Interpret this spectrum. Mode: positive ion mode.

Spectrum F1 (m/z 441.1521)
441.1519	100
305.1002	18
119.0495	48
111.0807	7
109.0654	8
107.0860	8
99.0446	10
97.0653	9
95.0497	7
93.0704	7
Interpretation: C22H26NaO8+; most likely C22H26O8 as [M+Na]+. No structure assigned. Likely class: Benzene and substituted derivatives. RT 7.6 min.
Peak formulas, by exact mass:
93.0704: C7H9+
95.0497: C6H7O+
97.0653: C6H9O+
99.0446: C5H7O2+
107.0860: C8H11+
109.0654: C7H9O+
111.0807: C7H11O+
119.0495: C8H7O+
305.1002: C14H18NaO6+ loss of C8H8O2
441.1519: precursor

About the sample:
Species named by the depositors: Lingulodinium
Acquired on: Q Exactive
Method: positive mode
Material: sea spray aerosol (PPL extracted)
Setting: coastal pier, red tide bloom
Data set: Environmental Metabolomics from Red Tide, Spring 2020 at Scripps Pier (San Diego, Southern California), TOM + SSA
